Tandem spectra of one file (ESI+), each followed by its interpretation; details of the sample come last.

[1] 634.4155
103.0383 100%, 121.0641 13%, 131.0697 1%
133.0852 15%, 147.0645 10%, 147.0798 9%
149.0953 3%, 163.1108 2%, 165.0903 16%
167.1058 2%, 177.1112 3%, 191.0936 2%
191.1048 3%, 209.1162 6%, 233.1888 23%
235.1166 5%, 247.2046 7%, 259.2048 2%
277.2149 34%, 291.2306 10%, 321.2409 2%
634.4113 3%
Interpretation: Ion C32H60NO11+, likely [M+NH4]+ of C32H56O11; structure open. Estimated probability 0.92. Elutes at 15.4 min.
Candidates for C32H56O11 [M+NH4]+, with the chance of each: 0.16 CC(C)(C)CC(C)(C)c1ccc(OCCOCCOCCOCCOCCOCCOCCOCCOCC(=O)O)cc1 (in silico); 0.07 CCCCCCCCc1ccc(OCCOCCOCCOCCOCCOCCOCCOCCOCC(=O)O)cc1; 0.04 CCCCCCCCc1ccccc1OCCOCCOCCOCCOCCOCCOCCOCCOCC(=O)O; 0.73 other
Annotated peaks: m/z 103.0383 C4H7O3+; m/z 121.0641 C8H9O+; m/z 133.0852 C6H13O3+; m/z 147.0645 C6H11O4+; m/z 147.0798 C10H11O+; m/z 165.0903 C10H13O2+; m/z 209.1162 C12H17O3+; m/z 233.1888 C16H25O+; m/z 235.1166 C10H19O6+; m/z 247.2046 C17H27O+; m/z 277.2149 C18H29O2+; m/z 291.2306 C19H31O2+; m/z 634.4113 precursor

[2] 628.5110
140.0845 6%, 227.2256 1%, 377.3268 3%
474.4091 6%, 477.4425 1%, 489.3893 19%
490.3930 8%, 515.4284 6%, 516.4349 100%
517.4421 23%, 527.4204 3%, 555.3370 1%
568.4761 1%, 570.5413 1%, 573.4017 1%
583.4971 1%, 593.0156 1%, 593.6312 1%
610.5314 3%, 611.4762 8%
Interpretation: No confident match or formula. Elutes at 12.8 min.

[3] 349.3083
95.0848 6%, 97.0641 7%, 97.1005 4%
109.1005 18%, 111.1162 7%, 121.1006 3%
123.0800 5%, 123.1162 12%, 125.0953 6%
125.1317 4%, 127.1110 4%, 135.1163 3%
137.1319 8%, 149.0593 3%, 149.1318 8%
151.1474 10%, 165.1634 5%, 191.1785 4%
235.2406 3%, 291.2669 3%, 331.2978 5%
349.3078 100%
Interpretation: The ion is C23H41O2+. Estimated probability 0.97. Elutes at 17.7 min.
Annotated peaks: m/z 95.0848 C7H11+; m/z 97.0641 C6H9O+; m/z 97.1005 C7H13+; m/z 109.1005 C8H13+; m/z 111.1162 C8H15+; m/z 121.1006 C9H13+; m/z 123.0800 C8H11O+; m/z 123.1162 C9H15+; m/z 125.0953 C8H13O+; m/z 125.1317 C9H17+; m/z 127.1110 C8H15O+; m/z 135.1163 C10H15+; m/z 137.1319 C10H17+; m/z 149.1318 C11H17+; m/z 151.1474 C11H19+ (C12H22O2 lost); m/z 165.1634 C12H21+ (C11H20O2 lost); m/z 191.1785 C14H23+ (C9H18O2 lost); m/z 235.2406 C17H31+ (C6H10O2 lost); m/z 291.2669 C20H35O+ (C3H6O lost); m/z 331.2978 C23H39O+ (H2O lost); m/z 349.3078 precursor

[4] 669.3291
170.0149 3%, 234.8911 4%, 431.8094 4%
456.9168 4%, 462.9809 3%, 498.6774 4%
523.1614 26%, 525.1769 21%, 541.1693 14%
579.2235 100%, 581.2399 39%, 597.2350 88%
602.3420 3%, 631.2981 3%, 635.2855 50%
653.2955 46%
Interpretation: Best formula C36H41FN8O4 as [M+H]+; not identified further. Elutes at 16.5 min.
Annotated peaks: m/z 523.1614 C29H22FN5O4+•; m/z 525.1769 C27H22FN8O3+ (C9H20O lost); m/z 541.1693 C27H22FN8O4+ (C9H20 lost); m/z 579.2235 C33H30FN5O4+•; m/z 581.2399 C31H30FN8O3+ (C5H12O lost); m/z 597.2350 C31H30FN8O4+ (C5H12 lost); m/z 635.2855 C35H36FN8O3+ (CH6O lost); m/z 653.2955 C35H38FN8O4+ (CH4 lost)

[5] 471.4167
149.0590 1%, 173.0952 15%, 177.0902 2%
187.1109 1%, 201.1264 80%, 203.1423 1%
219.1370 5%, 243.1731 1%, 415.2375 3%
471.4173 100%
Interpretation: Ion formula probably C32H55O2+. Estimated probability 0.66. Elutes at 56.4 min.
Annotated peaks: m/z 173.0952 C12H13O+; m/z 201.1264 C14H17O+; m/z 219.1370 C14H19O2+; m/z 471.4173 precursor

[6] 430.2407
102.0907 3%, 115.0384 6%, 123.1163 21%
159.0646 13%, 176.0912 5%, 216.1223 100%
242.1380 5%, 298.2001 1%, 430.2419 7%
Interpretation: The ion is C21H36NO8+. Class: Carboxylic acids and derivatives. Estimated probability 0.99. Elutes at 8.6 min.
Annotated peaks: m/z 115.0384 C5H7O3+; m/z 123.1163 C9H15+; m/z 159.0646 C7H11O4+; m/z 176.0912 C7H14NO4+; m/z 216.1223 C10H18NO4+; m/z 242.1380 C12H20NO4+ (C9H16O4 lost); m/z 430.2419 precursor

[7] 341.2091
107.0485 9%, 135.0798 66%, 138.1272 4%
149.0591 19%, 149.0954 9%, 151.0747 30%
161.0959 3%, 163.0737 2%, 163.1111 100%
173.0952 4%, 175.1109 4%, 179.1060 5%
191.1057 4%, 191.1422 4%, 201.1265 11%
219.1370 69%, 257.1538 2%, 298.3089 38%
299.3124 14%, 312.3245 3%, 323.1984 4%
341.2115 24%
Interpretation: The ion is C22H29O3+. Estimated probability 0.99. Elutes at 17.7 min.
Annotated peaks: m/z 107.0485 C7H7O+; m/z 135.0798 C9H11O+; m/z 149.0591 C9H9O2+ (C13H20O lost); m/z 149.0954 C10H13O+ (C12H16O2 lost); m/z 151.0747 C9H11O2+ (C13H18O lost); m/z 163.1111 C11H15O+ (C11H14O2 lost); m/z 179.1060 C11H15O2+ (C11H14O lost); m/z 191.1422 C13H19O+ (C9H10O2 lost); m/z 201.1265 C14H17O+ (C8H12O2 lost); m/z 219.1370 C14H19O2+ (C8H10O lost); m/z 341.2115 precursor

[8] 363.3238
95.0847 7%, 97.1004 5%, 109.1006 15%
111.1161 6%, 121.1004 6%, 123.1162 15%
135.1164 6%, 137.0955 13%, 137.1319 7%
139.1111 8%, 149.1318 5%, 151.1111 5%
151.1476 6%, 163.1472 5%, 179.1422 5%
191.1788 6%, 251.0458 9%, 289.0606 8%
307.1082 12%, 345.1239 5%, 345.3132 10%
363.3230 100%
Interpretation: Ion formula probably C24H43O2+. Estimated probability 0.81. Elutes at 20.7 min.
Annotated peaks: m/z 95.0847 C7H11+; m/z 97.1004 C7H13+; m/z 109.1006 C8H13+; m/z 111.1161 C8H15+; m/z 121.1004 C9H13+; m/z 123.1162 C9H15+; m/z 135.1164 C10H15+; m/z 137.0955 C9H13O+; m/z 137.1319 C10H17+; m/z 139.1111 C9H15O+; m/z 149.1318 C11H17+; m/z 151.1111 C10H15O+; m/z 151.1476 C11H19+; m/z 163.1472 C12H19+; m/z 179.1422 C12H19O+ (C12H24O lost); m/z 191.1788 C14H23+ (C10H20O2 lost); m/z 345.3132 C24H41O+ (H2O lost); m/z 363.3230 precursor

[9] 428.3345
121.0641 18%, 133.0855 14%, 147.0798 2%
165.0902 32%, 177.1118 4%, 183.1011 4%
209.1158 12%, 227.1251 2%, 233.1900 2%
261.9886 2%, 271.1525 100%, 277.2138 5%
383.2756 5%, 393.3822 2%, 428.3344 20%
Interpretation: The ion is C24H46NO5+. Class: Benzene and substituted derivatives. Estimated probability 0.98. Elutes at 14.8 min.
Annotated peaks: m/z 121.0641 C8H9O+; m/z 165.0902 C10H13O2+; m/z 183.1011 C10H15O3+; m/z 209.1158 C12H17O3+; m/z 271.1525 C14H23O5+ (C10H23N lost); m/z 383.2756 C22H39O5+ (C2H7N lost); m/z 428.3344 precursor

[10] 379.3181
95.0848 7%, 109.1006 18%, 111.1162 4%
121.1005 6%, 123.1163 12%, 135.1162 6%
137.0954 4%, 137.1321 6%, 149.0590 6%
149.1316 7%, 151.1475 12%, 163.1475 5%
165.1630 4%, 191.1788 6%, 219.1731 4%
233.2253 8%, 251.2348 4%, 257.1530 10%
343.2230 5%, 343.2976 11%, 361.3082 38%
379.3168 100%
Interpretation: The ion is C24H43O3+. Estimated probability 0.98. Elutes at 18.6 min.
Annotated peaks: m/z 95.0848 C7H11+; m/z 109.1006 C8H13+; m/z 111.1162 C8H15+; m/z 121.1005 C9H13+; m/z 123.1163 C9H15+; m/z 135.1162 C10H15+; m/z 137.0954 C9H13O+; m/z 137.1321 C10H17+; m/z 149.0590 C9H9O2+; m/z 149.1316 C11H17+; m/z 151.1475 C11H19+; m/z 163.1475 C12H19+; m/z 165.1630 C12H21+; m/z 191.1788 C14H23+ (C10H20O3 lost); m/z 219.1731 C15H23O+ (C9H20O2 lost); m/z 233.2253 C17H29+ (C7H14O3 lost); m/z 251.2348 C17H31O+ (C7H12O2 lost); m/z 343.2976 C24H39O+ (2 H2O lost); m/z 361.3082 C24H41O2+ (H2O lost); m/z 379.3168 precursor

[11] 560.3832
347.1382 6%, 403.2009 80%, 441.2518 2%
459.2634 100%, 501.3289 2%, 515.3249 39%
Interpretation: Level 4: C33H54NO4P | [M+H]+. Elutes at 32.8 min.
Annotated peaks: m/z 347.1382 C19H24O4P+; m/z 403.2009 C23H32O4P+ (C10H23N lost); m/z 459.2634 C27H40O4P+ (C6H15N lost); m/z 515.3249 C31H48O4P+ (C2H7N lost)

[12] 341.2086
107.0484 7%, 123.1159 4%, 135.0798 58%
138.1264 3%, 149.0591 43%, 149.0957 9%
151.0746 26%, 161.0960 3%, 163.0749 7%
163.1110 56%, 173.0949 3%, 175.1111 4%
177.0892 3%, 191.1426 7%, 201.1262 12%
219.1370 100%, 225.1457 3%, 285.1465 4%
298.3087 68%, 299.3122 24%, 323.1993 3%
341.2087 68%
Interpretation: Ion C22H29O3+, likely [M+H]+ of C22H28O3; structure open. Estimated probability 0.94. Elutes at 16.4 min.
Annotated peaks: m/z 107.0484 C7H7O+; m/z 135.0798 C9H11O+; m/z 149.0591 C9H9O2+ (C13H20O lost); m/z 149.0957 C10H13O+ (C12H16O2 lost); m/z 151.0746 C9H11O2+ (C13H18O lost); m/z 163.0749 C10H11O2+ (C12H18O lost); m/z 163.1110 C11H15O+ (C11H14O2 lost); m/z 175.1111 C12H15O+ (C10H14O2 lost); m/z 191.1426 C13H19O+ (C9H10O2 lost); m/z 201.1262 C14H17O+ (C8H12O2 lost); m/z 219.1370 C14H19O2+ (C8H10O lost); m/z 285.1465 C18H21O3+ (C4H8 lost); m/z 341.2087 precursor

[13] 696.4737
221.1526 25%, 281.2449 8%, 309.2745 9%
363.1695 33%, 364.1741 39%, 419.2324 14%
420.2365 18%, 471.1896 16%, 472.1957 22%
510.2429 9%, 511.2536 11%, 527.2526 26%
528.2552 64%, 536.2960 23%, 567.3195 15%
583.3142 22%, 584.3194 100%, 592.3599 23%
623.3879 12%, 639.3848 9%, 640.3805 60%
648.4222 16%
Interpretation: Unassigned. Elutes at 49.6 min.

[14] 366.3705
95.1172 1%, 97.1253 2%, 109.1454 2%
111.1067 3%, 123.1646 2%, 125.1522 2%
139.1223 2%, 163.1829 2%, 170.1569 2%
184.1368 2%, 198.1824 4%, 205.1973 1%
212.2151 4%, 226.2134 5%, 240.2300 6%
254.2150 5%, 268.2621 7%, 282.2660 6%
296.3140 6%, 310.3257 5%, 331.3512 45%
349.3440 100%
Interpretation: The ion is C24H48NO+. Estimated probability 0.97. Elutes at 47.8 min.
Annotated peaks: m/z 240.2300 C15H30NO+ (C9H18 lost); m/z 268.2621 C17H34NO+ (C7H14 lost); m/z 349.3440 C24H45O+ (NH3 lost)

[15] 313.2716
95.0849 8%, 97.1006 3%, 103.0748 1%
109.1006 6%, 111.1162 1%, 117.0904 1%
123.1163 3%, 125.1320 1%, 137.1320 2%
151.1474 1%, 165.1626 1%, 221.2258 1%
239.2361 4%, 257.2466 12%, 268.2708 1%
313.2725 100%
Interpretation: The ion is C19H37O3+. Class: Glycerolipids. Estimated probability 1.00. Elutes at 25.6 min.
Annotated peaks: m/z 95.0849 C7H11+; m/z 97.1006 C7H13+; m/z 103.0748 C5H11O2+; m/z 109.1006 C8H13+; m/z 111.1162 C8H15+; m/z 117.0904 C6H13O2+ (C13H24O lost); m/z 123.1163 C9H15+ (C10H22O3 lost); m/z 125.1320 C9H17+ (C10H20O3 lost); m/z 137.1320 C10H17+ (C9H20O3 lost); m/z 151.1474 C11H19+ (C8H18O3 lost); m/z 165.1626 C12H21+ (C7H16O3 lost); m/z 221.2258 C16H29+ (C3H8O3 lost); m/z 239.2361 C16H31O+ (C3H6O2 lost); m/z 257.2466 C16H33O2+ (C3H4O lost); m/z 313.2725 precursor

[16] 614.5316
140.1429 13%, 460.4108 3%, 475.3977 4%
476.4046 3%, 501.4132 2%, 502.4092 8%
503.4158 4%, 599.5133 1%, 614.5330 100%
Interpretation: Level 4: C36H72NO6+. Elutes at 21.3 min.
Annotated peaks: m/z 475.3977 C27H55O6+ (C9H17N lost); m/z 501.4132 C29H57O6+ (C7H15N lost); m/z 502.4092 C28H56NO6+ (C8H16 lost); m/z 614.5330 precursor

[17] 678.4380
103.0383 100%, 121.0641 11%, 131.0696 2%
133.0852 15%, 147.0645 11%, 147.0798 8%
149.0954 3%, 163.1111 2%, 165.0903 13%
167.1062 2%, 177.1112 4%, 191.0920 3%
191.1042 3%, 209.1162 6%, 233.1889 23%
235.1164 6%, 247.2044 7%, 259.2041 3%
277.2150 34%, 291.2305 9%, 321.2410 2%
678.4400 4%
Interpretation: Ion C34H64NO12+, likely [M+NH4]+ of C34H60O12; structure open. Estimated probability 0.99. Elutes at 15.1 min.
Candidates for C34H60O12 [M+NH4]+, with the chance of each: 0.14 CC(C)(C)CC(C)(C)c1ccc(OCCOCCOCCOCCOCCOCCOCCOCCOCCOCC(=O)O)cc1 (in silico); 0.14 CCCCCCCCc1ccc(OCCOCCOCCOCCOCCOCCOCCOCCOCCOCC(=O)O)cc1; 0.72 other
Annotated peaks: m/z 103.0383 C4H7O3+; m/z 121.0641 C8H9O+; m/z 133.0852 C6H13O3+; m/z 147.0645 C6H11O4+; m/z 147.0798 C10H11O+; m/z 165.0903 C10H13O2+; m/z 209.1162 C12H17O3+; m/z 233.1889 C16H25O+; m/z 235.1164 C10H19O6+; m/z 247.2044 C17H27O+; m/z 277.2150 C18H29O2+; m/z 291.2305 C19H31O2+; m/z 678.4400 precursor

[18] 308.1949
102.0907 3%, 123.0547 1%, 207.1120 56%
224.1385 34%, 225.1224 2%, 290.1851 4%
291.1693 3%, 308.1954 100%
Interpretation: Ion C16H26N3O3+, likely [M+H]+ of C16H25N3O3; structure open. Estimated probability 0.98. Elutes at 8.6 min.
Annotated peaks: m/z 102.0907 C5H12NO+; m/z 207.1120 C11H15N2O2+ (C5H11NO lost); m/z 224.1385 C11H18N3O2+ (C5H8O lost); m/z 290.1851 C16H24N3O2+ (H2O lost); m/z 291.1693 C16H23N2O3+ (NH3 lost); m/z 308.1954 precursor

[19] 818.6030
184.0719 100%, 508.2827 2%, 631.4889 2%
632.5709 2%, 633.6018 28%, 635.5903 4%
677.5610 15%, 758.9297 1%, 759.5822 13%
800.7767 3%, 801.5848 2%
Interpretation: Lipid: PC O-40:7 (C48H84NO7P, [M+H]+). Elutes at 55.3 min.
Annotated peaks: m/z 184.0719 C5H15NO4P+; m/z 677.5610 C42H78O4P+ (C6H7NO3 lost)

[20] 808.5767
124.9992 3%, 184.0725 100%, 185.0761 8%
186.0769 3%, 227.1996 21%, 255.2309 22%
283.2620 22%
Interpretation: Lipid: PC 38:5 (C46H82NO8P, [M+H]+). Elutes at 52.3 min.
Annotated peaks: m/z 184.0725 C5H15NO4P+; m/z 227.1996 C14H27O2+; m/z 255.2309 C16H31O2+; m/z 283.2620 C18H35O2+

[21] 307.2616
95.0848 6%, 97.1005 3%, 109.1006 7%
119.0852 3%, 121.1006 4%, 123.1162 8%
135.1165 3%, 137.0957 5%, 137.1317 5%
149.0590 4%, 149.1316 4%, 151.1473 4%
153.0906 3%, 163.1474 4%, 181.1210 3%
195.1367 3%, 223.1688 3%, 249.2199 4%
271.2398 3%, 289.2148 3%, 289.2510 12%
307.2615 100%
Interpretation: The ion is C20H35O2+. Estimated probability 1.00. Elutes at 15.5 min.
Annotated peaks: m/z 95.0848 C7H11+; m/z 97.1005 C7H13+; m/z 109.1006 C8H13+ (C12H22O2 lost); m/z 119.0852 C9H11+ (C11H24O2 lost); m/z 121.1006 C9H13+ (C11H22O2 lost); m/z 123.1162 C9H15+ (C11H20O2 lost); m/z 135.1165 C10H15+ (C10H20O2 lost); m/z 137.0957 C9H13O+ (C11H22O lost); m/z 137.1317 C10H17+ (C10H18O2 lost); m/z 149.1316 C11H17+ (C9H18O2 lost); m/z 151.1473 C11H19+ (C9H16O2 lost); m/z 153.0906 C9H13O2+ (C11H22 lost); m/z 163.1474 C12H19+ (C8H16O2 lost); m/z 181.1210 C11H17O2+ (C9H18 lost); m/z 195.1367 C12H19O2+ (C8H16 lost); m/z 223.1688 C14H23O2+ (C6H12 lost); m/z 249.2199 C17H29O+ (C3H6O lost); m/z 271.2398 C20H31+ (2 H2O lost); m/z 289.2510 C20H33O+ (H2O lost); m/z 307.2615 precursor

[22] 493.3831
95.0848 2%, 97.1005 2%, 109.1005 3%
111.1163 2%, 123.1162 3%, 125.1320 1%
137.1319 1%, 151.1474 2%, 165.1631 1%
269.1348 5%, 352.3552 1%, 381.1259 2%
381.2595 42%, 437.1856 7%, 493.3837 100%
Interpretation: Ion C28H54NaO5+, likely [M+Na]+ of C28H54O5; structure open. Estimated probability 0.93. Elutes at 53.9 min.
Candidates for C28H54O5 [M+Na]+, with the chance of each: 0.05 dioctyl 2-(8-hydroxyoctyl)-2-methylpropanedioate, CCCCCCCCOC(=O)C(C)(CCCCCCCCO)C(=O)OCCCCCCCC; 0.05 2-ethylhexyl 6-[6-(2-ethylhexoxy)-6-oxohexoxy]hexanoate, CCCCC(CC)COC(=O)CCCCCOCCCCCC(=O)OCC(CC)CCCC; 0.90 other
Annotated peaks: m/z 95.0848 C7H11+; m/z 109.1005 C8H13+; m/z 111.1163 C8H15+; m/z 123.1162 C9H15+; m/z 269.1348 C12H22NaO5+; m/z 381.2595 C20H38NaO5+ (C8H16 lost); m/z 493.3837 precursor

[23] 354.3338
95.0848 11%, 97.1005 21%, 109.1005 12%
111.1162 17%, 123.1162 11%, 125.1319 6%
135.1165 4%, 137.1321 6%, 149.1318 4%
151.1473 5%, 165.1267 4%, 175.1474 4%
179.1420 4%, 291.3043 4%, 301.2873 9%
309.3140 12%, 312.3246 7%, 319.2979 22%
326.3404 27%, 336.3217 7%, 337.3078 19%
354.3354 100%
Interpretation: The ion is C22H44NO2+. Estimated probability 0.99. Elutes at 21.4 min.
Annotated peaks: m/z 95.0848 C7H11+; m/z 97.1005 C7H13+; m/z 109.1005 C8H13+; m/z 111.1162 C8H15+; m/z 123.1162 C9H15+; m/z 125.1319 C9H17+; m/z 135.1165 C10H15+; m/z 137.1321 C10H17+; m/z 149.1318 C11H17+; m/z 151.1473 C11H19+; m/z 165.1267 C11H17O+ (C11H27NO lost); m/z 175.1474 C13H19+ (C9H25NO2 lost); m/z 179.1420 C12H19O+ (C10H25NO lost); m/z 291.3043 C21H39+ (CH5NO2 lost); m/z 301.2873 C22H37+ (2 H2O + NH3 lost); m/z 309.3140 C21H41O+ (CH3NO lost); m/z 312.3246 C20H42NO+ (C2H2O lost); m/z 319.2979 C22H39O+ (H2O + NH3 lost); m/z 326.3404 C21H44NO+ (CO lost); m/z 337.3078 C22H41O2+ (NH3 lost); m/z 354.3354 precursor

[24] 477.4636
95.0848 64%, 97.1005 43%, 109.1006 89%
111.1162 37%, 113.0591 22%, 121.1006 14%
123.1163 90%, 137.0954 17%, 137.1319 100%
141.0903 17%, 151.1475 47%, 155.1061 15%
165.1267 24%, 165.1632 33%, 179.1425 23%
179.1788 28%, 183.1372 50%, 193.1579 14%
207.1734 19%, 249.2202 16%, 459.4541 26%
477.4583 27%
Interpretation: The ion is C32H61O2+. Estimated probability 0.95. Elutes at 57.8 min.
Annotated peaks: m/z 95.0848 C7H11+; m/z 97.1005 C7H13+; m/z 109.1006 C8H13+; m/z 111.1162 C8H15+; m/z 113.0591 C6H9O2+; m/z 121.1006 C9H13+; m/z 123.1163 C9H15+; m/z 137.0954 C9H13O+; m/z 137.1319 C10H17+; m/z 141.0903 C8H13O2+; m/z 151.1475 C11H19+; m/z 155.1061 C9H15O2+; m/z 165.1267 C11H17O+; m/z 165.1632 C12H21+; m/z 179.1425 C12H19O+; m/z 179.1788 C13H23+; m/z 183.1372 C11H19O2+; m/z 193.1579 C13H21O+; m/z 207.1734 C14H23O+; m/z 249.2202 C17H29O+; m/z 459.4541 C32H59O+ (H2O lost)

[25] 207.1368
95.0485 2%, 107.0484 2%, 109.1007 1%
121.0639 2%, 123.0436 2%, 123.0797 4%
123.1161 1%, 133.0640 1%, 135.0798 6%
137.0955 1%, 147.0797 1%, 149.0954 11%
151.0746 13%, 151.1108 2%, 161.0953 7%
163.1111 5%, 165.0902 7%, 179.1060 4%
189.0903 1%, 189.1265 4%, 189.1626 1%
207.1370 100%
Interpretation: Ion C13H19O2+, likely [M+H]+ of C13H18O2; structure open. Estimated probability 0.79. Elutes at 11.4 min.
Annotated peaks: m/z 95.0485 C6H7O+ (C7H12O lost); m/z 107.0484 C7H7O+ (C6H12O lost); m/z 109.1007 C8H13+ (C5H6O2 lost); m/z 121.0639 C8H9O+ (C5H10O lost); m/z 123.0436 C7H7O2+ (C6H12 lost); m/z 123.0797 C8H11O+ (C5H8O lost); m/z 123.1161 C9H15+ (C4H4O2 lost); m/z 133.0640 C9H9O+ (C4H10O lost); m/z 135.0798 C9H11O+ (C4H8O lost); m/z 137.0955 C9H13O+ (C4H6O lost); m/z 147.0797 C10H11O+ (C3H8O lost); m/z 149.0954 C10H13O+ (C3H6O lost); m/z 151.0746 C9H11O2+ (C4H8 lost); m/z 151.1108 C10H15O+ (C3H4O lost); m/z 161.0953 C11H13O+ (C2H6O lost); m/z 163.1111 C11H15O+ (C2H4O lost); m/z 165.0902 C10H13O2+ (C3H6 lost); m/z 179.1060 C11H15O2+ (C2H4 lost); m/z 189.1265 C13H17O+ (H2O lost); m/z 207.1370 precursor

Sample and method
Organism: Homo sapiens
Acquired on: LTQ Orbitrap Velos
Method: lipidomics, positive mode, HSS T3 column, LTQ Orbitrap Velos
Time: 48 h
Treatment: icMERS-CoV infection
Extract: MPLEx chloroform phase (lipids)
Material: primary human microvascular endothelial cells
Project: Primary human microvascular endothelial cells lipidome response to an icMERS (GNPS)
Keywords: omics, lipidomics, MERS-CoV
